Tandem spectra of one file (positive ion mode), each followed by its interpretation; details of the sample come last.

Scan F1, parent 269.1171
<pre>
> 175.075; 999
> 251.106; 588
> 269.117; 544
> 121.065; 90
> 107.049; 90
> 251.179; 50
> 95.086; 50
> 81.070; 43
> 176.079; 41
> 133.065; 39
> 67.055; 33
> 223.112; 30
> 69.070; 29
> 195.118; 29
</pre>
The ion is C17H17O3+. Estimated probability 1.00. Retention time: 4.1 min.
Assigned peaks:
269.117: precursor
251.106: C17H15O2+ (H2O lost)
175.075: C11H11O2+ (C6H6O lost)
121.065: C8H9O+
107.049: C7H7O+
95.086: C7H11+
81.070: C6H9+

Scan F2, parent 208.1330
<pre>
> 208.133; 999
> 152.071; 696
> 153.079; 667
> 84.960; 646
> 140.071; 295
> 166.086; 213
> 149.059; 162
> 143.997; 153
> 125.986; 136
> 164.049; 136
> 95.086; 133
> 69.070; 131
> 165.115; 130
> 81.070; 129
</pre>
The ion is C12H18NO2+. Estimated probability 0.94. Retention time: 4.2 min.
Assigned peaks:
208.133: precursor
166.086: C9H12NO2+ (C3H6 lost)
165.115: C10H15NO+•
153.079: C8H11NO2+•
152.071: C8H10NO2+ (C4H8 lost)
149.059: C9H9O2+ (C3H9N lost)
140.071: C7H10NO2+ (C5H8 lost)
95.086: C7H11+
81.070: C6H9+
69.070: C5H9+

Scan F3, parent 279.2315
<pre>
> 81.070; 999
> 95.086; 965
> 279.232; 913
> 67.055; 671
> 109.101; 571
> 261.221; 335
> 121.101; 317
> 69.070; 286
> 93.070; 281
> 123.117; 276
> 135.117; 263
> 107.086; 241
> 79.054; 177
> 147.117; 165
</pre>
The ion is C18H31O2+. Class: Fatty Acyls. Estimated probability 1.00. Retention time: 4.3 min.
Assigned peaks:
279.232: precursor
261.221: C18H29O+ (H2O lost)
147.117: C11H15+
135.117: C10H15+
123.117: C9H15+
121.101: C9H13+
109.101: C8H13+
107.086: C8H11+
95.086: C7H11+
93.070: C7H9+
81.070: C6H9+
79.054: C6H7+
69.070: C5H9+
67.055: C5H7+

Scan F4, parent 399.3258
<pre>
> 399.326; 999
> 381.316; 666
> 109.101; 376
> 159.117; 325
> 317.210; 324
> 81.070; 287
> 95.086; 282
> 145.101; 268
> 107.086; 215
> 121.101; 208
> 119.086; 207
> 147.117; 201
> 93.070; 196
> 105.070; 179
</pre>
The ion is C27H43O2+. Class: Steroids and steroid derivatives. Estimated probability 1.00. Retention time: 4.4 min.
Assigned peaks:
399.326: precursor
381.316: C27H41O+ (H2O lost)
159.117: C12H15+
147.117: C11H15+
145.101: C11H13+
121.101: C9H13+
119.086: C9H11+
109.101: C8H13+
107.086: C8H11+
105.070: C8H9+
95.086: C7H11+
93.070: C7H9+
81.070: C6H9+

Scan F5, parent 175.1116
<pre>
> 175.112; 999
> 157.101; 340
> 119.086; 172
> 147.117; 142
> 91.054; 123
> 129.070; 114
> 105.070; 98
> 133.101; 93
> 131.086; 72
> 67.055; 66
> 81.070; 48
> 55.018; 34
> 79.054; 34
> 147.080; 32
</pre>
The ion is C12H15O+. May be an in-source fragment. Estimated probability 1.00. Retention time: 4.1 min.
Assigned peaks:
175.112: precursor
157.101: C12H13+ (H2O lost)
147.117: C11H15+ (CO lost)
147.080: C10H11O+ (C2H4 lost)
133.101: C10H13+ (C2H2O lost)
131.086: C10H11+ (C2H4O lost)
129.070: C10H9+ (C2H6O lost)
119.086: C9H11+ (C3H4O lost)
105.070: C8H9+ (C4H6O lost)
91.054: C7H7+ (C5H8O lost)
81.070: C6H9+ (C6H6O lost)
79.054: C6H7+ (C6H8O lost)
67.055: C5H7+
55.018: C3H3O+

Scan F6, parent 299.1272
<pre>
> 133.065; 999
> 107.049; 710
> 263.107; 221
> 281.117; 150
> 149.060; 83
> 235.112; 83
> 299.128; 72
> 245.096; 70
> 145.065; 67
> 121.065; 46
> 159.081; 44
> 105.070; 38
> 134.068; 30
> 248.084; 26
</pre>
[M+H]+, C18H18O4, O=C1OCC(Cc2cccc(O)c2)C1Cc1cccc(O)c1, Enterolactone [level 2]. Belongs to Furanoid lignans. Retention time: 4.3 min.
Assigned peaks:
299.128: precursor
281.117: C18H17O3+ (H2O lost)
263.107: C18H15O2+ (2 H2O lost)
245.096: C18H13O+ (3 H2O lost)
235.112: C17H15O+ (CH2O2 + H2O lost)
159.081: C11H11O+
149.060: C9H9O2+
145.065: C10H9O+
133.065: C9H9O+
121.065: C8H9O+
107.049: C7H7O+ from *Cc1cccc(O)c1
105.070: C8H9+

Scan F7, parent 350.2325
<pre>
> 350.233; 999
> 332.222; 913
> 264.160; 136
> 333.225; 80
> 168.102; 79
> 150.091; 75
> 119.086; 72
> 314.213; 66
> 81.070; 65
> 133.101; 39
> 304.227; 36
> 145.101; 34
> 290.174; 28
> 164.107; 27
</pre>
The ion is C20H32NO4+. Estimated probability 1.00. Retention time: 4.1 min.
Assigned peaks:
350.233: precursor
332.222: C20H30NO3+ (H2O lost)
264.160: C15H22NO3+ (C5H10O lost)
168.102: C9H14NO2+
150.091: C9H12NO+
133.101: C10H13+
119.086: C9H11+
81.070: C6H9+

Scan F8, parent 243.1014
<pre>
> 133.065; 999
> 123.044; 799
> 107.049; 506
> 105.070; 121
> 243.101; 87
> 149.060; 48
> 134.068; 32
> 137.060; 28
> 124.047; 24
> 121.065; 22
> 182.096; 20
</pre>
[M+H]+, C15H14O3, Oc1ccc(C2COc3cc(O)ccc3C2)cc1, Equol [level 2]. (Phenylpropanoids and polyketides / Isoflavonoids). Retention time: 4.2 min.
Assigned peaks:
243.101: precursor
149.060: C9H9O2+ from *C1COc2cc(O)ccc2C1
137.060: C8H9O2+
133.065: C9H9O+
123.044: C7H7O2+
121.065: C8H9O+
107.049: C7H7O+ hydroxybenzyl
105.070: C8H9+

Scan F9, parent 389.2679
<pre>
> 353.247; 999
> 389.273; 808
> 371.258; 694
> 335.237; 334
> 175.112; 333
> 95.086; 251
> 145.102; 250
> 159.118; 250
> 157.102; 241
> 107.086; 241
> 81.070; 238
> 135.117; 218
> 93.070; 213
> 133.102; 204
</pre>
Formula only (level 4): C24H36O4, [M+H]+. Retention time: 4.4 min.
Assigned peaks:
389.273: precursor
371.258: C24H35O3+ (H2O lost)
353.247: C24H33O2+ (2 H2O lost)
335.237: C24H31O+ (3 H2O lost)
175.112: C12H15O+
159.118: C12H15+
157.102: C12H13+
145.102: C11H13+
135.117: C10H15+
133.102: C10H13+
107.086: C8H11+
95.086: C7H11+
93.070: C7H9+
81.070: C6H9+

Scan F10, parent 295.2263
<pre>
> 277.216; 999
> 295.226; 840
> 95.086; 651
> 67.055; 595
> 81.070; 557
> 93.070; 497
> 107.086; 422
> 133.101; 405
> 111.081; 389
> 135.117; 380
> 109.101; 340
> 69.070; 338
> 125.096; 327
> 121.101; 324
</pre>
The ion is C18H31O3+. Estimated probability 1.00. Retention time: 4.0 min.
Assigned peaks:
295.226: precursor
277.216: C18H29O2+ (H2O lost)
135.117: C10H15+
133.101: C10H13+
125.096: C8H13O+
121.101: C9H13+
111.081: C7H11O+
109.101: C8H13+
107.086: C8H11+
95.086: C7H11+
93.070: C7H9+
81.070: C6H9+
69.070: C5H9+
67.055: C5H7+

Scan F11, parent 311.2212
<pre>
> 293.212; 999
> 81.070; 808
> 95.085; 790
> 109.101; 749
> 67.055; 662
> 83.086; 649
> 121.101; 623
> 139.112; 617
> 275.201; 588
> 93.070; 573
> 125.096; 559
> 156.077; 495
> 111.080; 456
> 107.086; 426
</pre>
The ion is C18H31O4+. Estimated probability 1.00. Retention time: 4.0 min.
Assigned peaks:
293.212: C18H29O3+ (H2O lost)
275.201: C18H27O2+ (2 H2O lost)
139.112: C9H15O+
125.096: C8H13O+
121.101: C9H13+
111.080: C7H11O+
109.101: C8H13+
107.086: C8H11+
95.085: C7H11+
93.070: C7H9+
83.086: C6H11+
81.070: C6H9+
67.055: C5H7+

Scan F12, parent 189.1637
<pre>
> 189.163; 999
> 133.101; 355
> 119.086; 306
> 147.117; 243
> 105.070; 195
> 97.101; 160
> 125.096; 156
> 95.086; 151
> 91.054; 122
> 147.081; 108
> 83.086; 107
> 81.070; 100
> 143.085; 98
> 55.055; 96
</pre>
The ion is C14H21+. Estimated probability 1.00. Retention time: 4.4 min.
Assigned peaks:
189.163: precursor
147.117: C11H15+ (C3H6 lost)
133.101: C10H13+ (C4H8 lost)
119.086: C9H11+ (C5H10 lost)
105.070: C8H9+ (C6H12 lost)
97.101: C7H13+ (C7H8 lost)
95.086: C7H11+ (C7H10 lost)
91.054: C7H7+ (C7H14 lost)
83.086: C6H11+
81.070: C6H9+
55.055: C4H7+

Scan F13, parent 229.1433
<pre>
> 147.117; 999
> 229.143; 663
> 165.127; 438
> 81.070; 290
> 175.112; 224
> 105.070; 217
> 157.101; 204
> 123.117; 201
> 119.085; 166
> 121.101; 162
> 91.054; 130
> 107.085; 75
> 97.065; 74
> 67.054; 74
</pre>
[M+H]+ of C12H20O4. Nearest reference: FA 12:2;O2; the fit is partial. Class: fatty acid. Retention time: 4.0 min.
Assigned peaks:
229.143: precursor
175.112: C12H15O+ (3 H2O lost)
165.127: C11H17O+ (CH2O2 + H2O lost)
157.101: C12H13+ (H8O4 lost)
147.117: C11H15+ (CH6O4 lost)
123.117: C9H15+
121.101: C9H13+
119.085: C9H11+
107.085: C8H11+
105.070: C8H9+
97.065: C6H9O+
91.054: C7H7+
81.070: C6H9+
67.054: C5H7+

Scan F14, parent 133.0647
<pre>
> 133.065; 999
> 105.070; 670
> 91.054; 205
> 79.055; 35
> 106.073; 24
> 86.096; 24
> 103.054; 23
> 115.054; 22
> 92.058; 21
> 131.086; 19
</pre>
The ion is C9H9O+. Estimated probability 1.00. Retention time: 4.2 min.
Assigned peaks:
133.065: precursor
105.070: C8H9+ (CO lost)
91.054: C7H7+ (C2H2O lost)
79.055: C6H7+ (C3H2O lost)

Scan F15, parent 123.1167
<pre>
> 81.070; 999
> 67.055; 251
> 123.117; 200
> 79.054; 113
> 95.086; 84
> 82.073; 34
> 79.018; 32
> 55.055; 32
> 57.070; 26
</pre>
The ion is C9H15+. Estimated probability 1.00. Retention time: 4.0 min.
Assigned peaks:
123.117: precursor
95.086: C7H11+ (C2H4 lost)
81.070: C6H9+ (C3H6 lost)
79.054: C6H7+ (C3H8 lost)
67.055: C5H7+ (C4H8 lost)

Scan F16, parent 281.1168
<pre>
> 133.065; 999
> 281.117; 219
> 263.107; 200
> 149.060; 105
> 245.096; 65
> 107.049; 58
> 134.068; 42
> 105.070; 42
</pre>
The ion is C18H17O3+. Class: Furanoid lignans. Estimated probability 0.98. Retention time: 4.3 min.
Assigned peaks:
281.117: precursor
263.107: C18H15O2+ (H2O lost)
245.096: C18H13O+ (2 H2O lost)
149.060: C9H9O2+
133.065: C9H9O+
107.049: C7H7O+
105.070: C8H9+
Structure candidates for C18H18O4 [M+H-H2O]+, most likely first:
Enterolactone, O=C1OCC(Cc2cccc(O)c2)C1Cc1cccc(O)c1: 30%
none of these: 70%

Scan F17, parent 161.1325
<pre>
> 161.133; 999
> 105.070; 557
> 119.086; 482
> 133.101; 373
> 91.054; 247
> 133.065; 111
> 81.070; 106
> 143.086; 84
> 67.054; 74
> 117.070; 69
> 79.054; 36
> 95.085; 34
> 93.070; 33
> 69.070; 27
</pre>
The ion is C12H17+. Estimated probability 0.99. Retention time: 4.2 min.
Assigned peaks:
161.133: precursor
133.101: C10H13+ (C2H4 lost)
119.086: C9H11+ (C3H6 lost)
117.070: C9H9+ (C3H8 lost)
105.070: C8H9+ (C4H8 lost)
95.085: C7H11+ (C5H6 lost)
93.070: C7H9+ (C5H8 lost)
91.054: C7H7+ (C5H10 lost)
81.070: C6H9+ (C6H8 lost)
79.054: C6H7+ (C6H10 lost)
69.070: C5H9+ (C7H8 lost)
67.054: C5H7+ (C7H10 lost)

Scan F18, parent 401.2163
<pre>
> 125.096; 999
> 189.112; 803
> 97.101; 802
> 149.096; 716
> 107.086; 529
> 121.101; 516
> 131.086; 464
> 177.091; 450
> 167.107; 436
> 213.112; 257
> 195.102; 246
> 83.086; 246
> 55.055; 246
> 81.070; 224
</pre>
Ion C20H33O8+, likely [M+H]+ of C20H32O8; structure open. Estimated probability 0.92. Retention time: 4.2 min.
Assigned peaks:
213.112: C11H17O4+
195.102: C11H15O3+
189.112: C9H17O4+
177.091: C11H13O2+
167.107: C10H15O2+
149.096: C10H13O+
131.086: C10H11+
125.096: C8H13O+
121.101: C9H13+
107.086: C8H11+
97.101: C7H13+
83.086: C6H11+
81.070: C6H9+
55.055: C4H7+

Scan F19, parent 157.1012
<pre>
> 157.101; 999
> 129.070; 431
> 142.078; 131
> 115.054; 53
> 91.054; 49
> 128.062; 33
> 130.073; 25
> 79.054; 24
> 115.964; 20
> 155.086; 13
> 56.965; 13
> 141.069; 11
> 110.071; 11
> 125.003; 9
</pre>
The ion is C12H13+. Estimated probability 1.00. Retention time: 4.0 min.
Assigned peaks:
157.101: precursor
142.078: C11H10+•
129.070: C10H9+ (C2H4 lost)
115.054: C9H7+ (C3H6 lost)
91.054: C7H7+ (C5H6 lost)
79.054: C6H7+ (C6H6 lost)

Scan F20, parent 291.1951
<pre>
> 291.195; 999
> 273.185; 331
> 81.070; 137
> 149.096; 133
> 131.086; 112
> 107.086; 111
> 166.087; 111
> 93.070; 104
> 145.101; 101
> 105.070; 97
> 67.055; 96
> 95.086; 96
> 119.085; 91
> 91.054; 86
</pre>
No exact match. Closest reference: FA 18:2;O3 ([M+H-2H2O]+ 293.2111), shifted by -2.0157 (-H2). Ion formula C18H27O3+. The formula is firmer than the structure. Retention time: 4.1 min.
Assigned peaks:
291.195: precursor
273.185: C18H25O2+ (H2O lost)
149.096: C10H13O+
145.101: C11H13+
131.086: C10H11+
119.085: C9H11+
107.086: C8H11+
105.070: C8H9+
95.086: C7H11+
93.070: C7H9+
91.054: C7H7+
81.070: C6H9+
67.055: C5H7+

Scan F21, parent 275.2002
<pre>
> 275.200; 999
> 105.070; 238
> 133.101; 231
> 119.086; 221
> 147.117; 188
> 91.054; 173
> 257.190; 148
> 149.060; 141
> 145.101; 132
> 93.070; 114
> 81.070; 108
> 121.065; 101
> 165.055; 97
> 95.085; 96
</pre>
The ion is C18H27O2+. Class: Fatty Acyls. Estimated probability 1.00. Retention time: 4.0 min.
Assigned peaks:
275.200: precursor
257.190: C18H25O+ (H2O lost)
149.060: C9H9O2+
147.117: C11H15+
145.101: C11H13+
133.101: C10H13+
121.065: C8H9O+
119.086: C9H11+
105.070: C8H9+
95.085: C7H11+
93.070: C7H9+
91.054: C7H7+
81.070: C6H9+

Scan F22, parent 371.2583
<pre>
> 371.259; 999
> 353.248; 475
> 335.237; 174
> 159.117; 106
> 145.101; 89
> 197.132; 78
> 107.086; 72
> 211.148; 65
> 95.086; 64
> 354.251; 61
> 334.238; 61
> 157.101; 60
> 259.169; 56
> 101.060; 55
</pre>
The ion is C24H35O3+. Class: Steroids and steroid derivatives. Estimated probability 1.00. Retention time: 4.2 min.
Assigned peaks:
371.259: precursor
353.248: C24H33O2+ (H2O lost)
335.237: C24H31O+ (2 H2O lost)
259.169: C17H23O2+
211.148: C16H19+
197.132: C15H17+
159.117: C12H15+
157.101: C12H13+
145.101: C11H13+
107.086: C8H11+
101.060: C5H9O2+
95.086: C7H11+

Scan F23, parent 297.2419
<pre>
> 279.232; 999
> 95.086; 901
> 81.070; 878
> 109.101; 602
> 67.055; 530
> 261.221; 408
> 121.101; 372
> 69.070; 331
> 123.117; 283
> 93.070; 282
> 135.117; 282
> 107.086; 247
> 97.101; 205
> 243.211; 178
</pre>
The ion is C18H33O3+. Estimated probability 1.00. Retention time: 4.3 min.
Assigned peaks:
279.232: C18H31O2+ (H2O lost)
261.221: C18H29O+ (2 H2O lost)
243.211: C18H27+ (3 H2O lost)
135.117: C10H15+
123.117: C9H15+
121.101: C9H13+
109.101: C8H13+
107.086: C8H11+
97.101: C7H13+
95.086: C7H11+
93.070: C7H9+
81.070: C6H9+
69.070: C5H9+
67.055: C5H7+

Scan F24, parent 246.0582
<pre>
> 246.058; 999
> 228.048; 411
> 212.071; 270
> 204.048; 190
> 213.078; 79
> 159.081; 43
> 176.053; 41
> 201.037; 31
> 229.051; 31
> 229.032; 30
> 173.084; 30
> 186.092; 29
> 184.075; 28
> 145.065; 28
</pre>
Ion C13H12NO2S+, likely [M+H]+ of C13H11NO2S; structure open. Estimated probability 0.99. Retention time: 3.9 min.
Assigned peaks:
246.058: precursor
229.032: C13H9O2S+ (NH3 lost)
228.048: C13H10NOS+ (H2O lost)
213.078: C13H11NO2+•
212.071: C13H10NO2+ (H2S lost)
204.048: C11H10NOS+ (C2H2O lost)
201.037: C12H9OS+ (CH3NO lost)
186.092: C12H12NO+ (COS lost)
184.075: C12H10NO+ (CH2OS lost)
176.053: C10H10NS+ (C3H2O2 lost)
159.081: C11H11O+ (C2HNOS lost)
145.065: C10H9O+

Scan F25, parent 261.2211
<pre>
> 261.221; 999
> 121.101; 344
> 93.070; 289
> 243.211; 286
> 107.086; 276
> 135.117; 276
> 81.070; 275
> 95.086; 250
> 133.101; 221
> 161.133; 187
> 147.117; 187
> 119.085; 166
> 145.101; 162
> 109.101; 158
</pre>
The ion is C18H29O+. Estimated probability 1.00. Retention time: 4.3 min.
Assigned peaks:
261.221: precursor
243.211: C18H27+ (H2O lost)
161.133: C12H17+
147.117: C11H15+
145.101: C11H13+
135.117: C10H15+
133.101: C10H13+
121.101: C9H13+
119.085: C9H11+
109.101: C8H13+
107.086: C8H11+
95.086: C7H11+
93.070: C7H9+
81.070: C6H9+

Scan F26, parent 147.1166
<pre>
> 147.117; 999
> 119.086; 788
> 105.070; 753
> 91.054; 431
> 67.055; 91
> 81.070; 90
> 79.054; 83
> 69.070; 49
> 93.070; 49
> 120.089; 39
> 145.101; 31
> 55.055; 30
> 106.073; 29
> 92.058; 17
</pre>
The ion is C11H15+. Estimated probability 1.00. Retention time: 4.0 min.
Assigned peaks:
147.117: precursor
119.086: C9H11+ (C2H4 lost)
105.070: C8H9+ (C3H6 lost)
93.070: C7H9+ (C4H6 lost)
91.054: C7H7+ (C4H8 lost)
81.070: C6H9+ (C5H6 lost)
79.054: C6H7+ (C5H8 lost)
69.070: C5H9+ (C6H6 lost)
67.055: C5H7+ (C6H8 lost)

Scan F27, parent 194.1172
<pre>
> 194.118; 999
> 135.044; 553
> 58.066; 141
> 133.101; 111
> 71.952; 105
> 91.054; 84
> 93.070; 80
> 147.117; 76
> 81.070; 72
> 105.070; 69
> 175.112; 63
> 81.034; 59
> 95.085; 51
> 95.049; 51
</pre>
The ion is C11H16NO2+. Estimated probability 0.99. Retention time: 3.8 min.
Assigned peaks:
194.118: precursor
135.044: C8H7O2+ (C3H9N lost)
133.101: C10H13+ (CH3NO2 lost)
105.070: C8H9+ (C3H7NO2 lost)
95.085: C7H11+ (C4H5NO2 lost)
95.049: C6H7O+ (C5H9NO lost)
93.070: C7H9+
91.054: C7H7+
81.070: C6H9+
81.034: C5H5O+
58.066: C3H8N+
Structure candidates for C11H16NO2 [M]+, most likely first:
(4-carboxyphenyl)methyl-trimethylazanium, C[N+](C)(C)Cc1ccc(C(=O)O)cc1: 7%
(3-carboxyphenyl)methyl-trimethylazanium, C[N+](C)(C)Cc1cccc(C(=O)O)c1: 6%
none of these: 87%

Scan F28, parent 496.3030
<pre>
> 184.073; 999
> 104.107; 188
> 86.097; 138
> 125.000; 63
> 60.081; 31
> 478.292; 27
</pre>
[M+H]+ of PC 15:0, C23H46NO8P. Estimated probability 0.95. Retention time: 3.7 min.
Assigned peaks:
184.073: C5H15NO4P+
125.000: C2H6O4P+
104.107: C5H14NO+
86.097: C5H12N+

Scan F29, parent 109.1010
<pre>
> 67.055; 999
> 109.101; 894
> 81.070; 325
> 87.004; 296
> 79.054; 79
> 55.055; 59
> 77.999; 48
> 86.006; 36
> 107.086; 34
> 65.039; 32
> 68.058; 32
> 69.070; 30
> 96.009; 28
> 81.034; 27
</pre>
The ion is C8H13+. Estimated probability 1.00. Retention time: 4.4 min.
Assigned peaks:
109.101: precursor
81.070: C6H9+ (C2H4 lost)
79.054: C6H7+ (C2H6 lost)
67.055: C5H7+ (C3H6 lost)
55.055: C4H7+ (C4H6 lost)

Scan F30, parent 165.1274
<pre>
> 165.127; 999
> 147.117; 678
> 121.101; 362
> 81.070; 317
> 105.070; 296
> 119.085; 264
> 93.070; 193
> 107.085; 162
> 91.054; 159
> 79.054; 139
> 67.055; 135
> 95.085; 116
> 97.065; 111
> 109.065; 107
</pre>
The ion is C11H17O+. May be an in-source fragment. Estimated probability 1.00. Retention time: 4.0 min.
Assigned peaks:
165.127: precursor
147.117: C11H15+ (H2O lost)
121.101: C9H13+ (C2H4O lost)
119.085: C9H11+ (C2H6O lost)
109.065: C7H9O+ (C4H8 lost)
107.085: C8H11+ (C3H6O lost)
105.070: C8H9+ (C3H8O lost)
97.065: C6H9O+ (C5H8 lost)
95.085: C7H11+ (C4H6O lost)
93.070: C7H9+ (C4H8O lost)
91.054: C7H7+ (C4H10O lost)
81.070: C6H9+ (C5H8O lost)
79.054: C6H7+ (C5H10O lost)
67.055: C5H7+ (C6H10O lost)

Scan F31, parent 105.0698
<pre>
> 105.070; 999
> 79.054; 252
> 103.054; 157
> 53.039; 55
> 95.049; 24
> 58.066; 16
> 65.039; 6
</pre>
The ion is C8H9+. Estimated probability 1.00. Retention time: 4.1 min.
Assigned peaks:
105.070: precursor
79.054: C6H7+ (C2H2 lost)
53.039: C4H5+ (C4H4 lost)

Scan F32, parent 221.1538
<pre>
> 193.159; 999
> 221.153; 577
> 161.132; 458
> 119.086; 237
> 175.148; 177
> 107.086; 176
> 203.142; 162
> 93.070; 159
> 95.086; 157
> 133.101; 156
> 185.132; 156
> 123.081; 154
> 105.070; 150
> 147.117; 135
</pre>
The ion is C14H21O2+. Estimated probability 1.00. Retention time: 4.4 min.
Assigned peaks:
221.153: precursor
193.159: C13H21O+ (CO lost)
185.132: C14H17+ (2 H2O lost)
175.148: C13H19+ (CH2O2 lost)
161.132: C12H17+ (C2H4O2 lost)
147.117: C11H15+ (C3H6O2 lost)
133.101: C10H13+ (C4H8O2 lost)
123.081: C8H11O+ (C6H10O lost)
119.086: C9H11+
107.086: C8H11+
105.070: C8H9+
95.086: C7H11+
93.070: C7H9+

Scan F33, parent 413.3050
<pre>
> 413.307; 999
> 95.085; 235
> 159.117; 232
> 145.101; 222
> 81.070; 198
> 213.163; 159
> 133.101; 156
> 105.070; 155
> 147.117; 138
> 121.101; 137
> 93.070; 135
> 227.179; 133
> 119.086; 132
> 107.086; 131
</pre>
Level 4: C27H41O3+. Retention time: 4.4 min.
Assigned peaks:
413.307: precursor
227.179: C17H23+
213.163: C16H21+
159.117: C12H15+
147.117: C11H15+
145.101: C11H13+
133.101: C10H13+
121.101: C9H13+
119.086: C9H11+
107.086: C8H11+
105.070: C8H9+
95.085: C7H11+
93.070: C7H9+
81.070: C6H9+

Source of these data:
Organism: Mus musculus
Instrument: Q Exactive
Treatment: MV
Sleep: sleep deprivation
Strain: C57BL/6N
Latitude and longitude as deposited: 42.06 N, 87.67 W
Method: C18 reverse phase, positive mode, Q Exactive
Extract: methanol-water (1:1)
Time: necropsy
Material: stool
Dataset: ONR Primary - Stool
Tags: sleep, GNPS, ONR, Stool, Metabolomics
Repository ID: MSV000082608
